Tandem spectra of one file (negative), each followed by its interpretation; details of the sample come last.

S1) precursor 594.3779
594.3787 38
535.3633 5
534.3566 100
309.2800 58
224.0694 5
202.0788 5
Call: lysophosphatidylcholine; LPC 20:1; C28H56NO7P; [M+HCOO]-. Double-bond position and branching are not determined.
Fragment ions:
  594.3787: precursor
  534.3566: C27H53NO7P- (loss of C2H4O2)
  309.2800: C20H37O2-
  224.0694: C7H15NO5P-

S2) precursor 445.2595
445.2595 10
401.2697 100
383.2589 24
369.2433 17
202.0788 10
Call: C26H37O6-; most likely C26H38O6 as [M-H]-. No structure assigned.
Fragment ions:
  445.2595: precursor
  401.2697: C25H37O4- (loss of CO2)
  383.2589: C25H35O3- (loss of CH2O3)
  369.2433: C24H33O3- (loss of C2H4O3)

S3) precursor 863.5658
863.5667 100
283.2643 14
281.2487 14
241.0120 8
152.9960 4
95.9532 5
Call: [M-H]- of PI 18:0_18:1, C45H85O13P (rule-based lipid annotation).
Fragment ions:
  863.5667: precursor
  283.2643: C18H35O2-
  281.2487: C18H33O2-
  241.0120: C6H10O8P-
  152.9960: C3H6O5P-

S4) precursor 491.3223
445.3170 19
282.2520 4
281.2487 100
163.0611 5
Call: Ion formula C25H47O9-; adduct and structure open.
Fragment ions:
  445.3170: C24H45O7- (loss of CH2O2)
  281.2487: C18H33O2-
  163.0611: C6H11O5-

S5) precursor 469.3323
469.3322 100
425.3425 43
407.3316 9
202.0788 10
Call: C30H45O4-; most likely C30H46O4 as [M-H]-. No structure assigned.
Fragment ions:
  469.3322: precursor
  425.3425: C29H45O2- (loss of CO2)
  407.3316: C29H43O- (loss of CH2O3)

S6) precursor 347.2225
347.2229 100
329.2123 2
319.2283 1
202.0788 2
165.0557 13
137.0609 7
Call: Ion formula C21H31O4-; adduct and structure open.
Fragment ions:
  347.2229: precursor
  329.2123: C21H29O3- (loss of H2O)
  319.2283: C20H31O3- (loss of CO)
  165.0557: C9H9O3-
  137.0609: C8H9O2-

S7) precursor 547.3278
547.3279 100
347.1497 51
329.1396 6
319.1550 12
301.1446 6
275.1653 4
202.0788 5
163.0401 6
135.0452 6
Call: Tentative composition C31H47O8-.
Fragment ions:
  547.3279: precursor
  347.1497: C19H23O6-
  329.1396: C19H21O5-
  319.1550: C18H23O5-
  301.1446: C18H21O4-
  275.1653: C17H23O3-
  163.0401: C9H7O3-
  135.0452: C8H7O2-

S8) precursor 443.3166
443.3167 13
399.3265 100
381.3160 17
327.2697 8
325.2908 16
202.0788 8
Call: Ion formula C28H43O4-; adduct and structure open.
Fragment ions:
  443.3167: precursor
  399.3265: C27H43O2- (loss of CO2)
  381.3160: C27H41O- (loss of CH2O3)
  327.2697: C23H35O-
  325.2908: C24H37-

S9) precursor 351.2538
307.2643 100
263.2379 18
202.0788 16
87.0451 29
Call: C21H35O4-; most likely C21H36O4 as [M-H]-. No structure assigned.
Fragment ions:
  307.2643: C20H35O2- (loss of CO2)
  263.2379: C18H31O- (loss of C3H4O3)
  87.0451: C4H7O2-

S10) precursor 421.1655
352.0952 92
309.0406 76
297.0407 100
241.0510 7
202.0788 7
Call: C25H25O6-; most likely C25H26O6 as [M-H]-. No structure assigned.
Fragment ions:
  352.0952: C20H16O6-•
  309.0406: C17H9O6-
  297.0407: C16H9O6-
  241.0510: C14H9O4-

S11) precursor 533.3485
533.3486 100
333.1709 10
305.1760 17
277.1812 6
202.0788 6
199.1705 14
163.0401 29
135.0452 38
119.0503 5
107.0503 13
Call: Ion formula C31H49O7-; adduct and structure open.
Fragment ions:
  533.3486: precursor
  333.1709: C19H25O5-
  305.1760: C18H25O4-
  277.1812: C17H25O3-
  199.1705: C12H23O2-
  163.0401: C9H7O3-
  135.0452: C8H7O2-
  119.0503: C8H7O-
  107.0503: C7H7O-

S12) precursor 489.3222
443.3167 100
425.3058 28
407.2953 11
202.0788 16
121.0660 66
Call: Ion formula C29H45O6-; adduct and structure open.
Fragment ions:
  443.3167: C28H43O4- (loss of CH2O2)
  425.3058: C28H41O3- (loss of CH2O2 + H2O)
  407.2953: C28H39O2- (loss of CH6O4)
  121.0660: C8H9O-
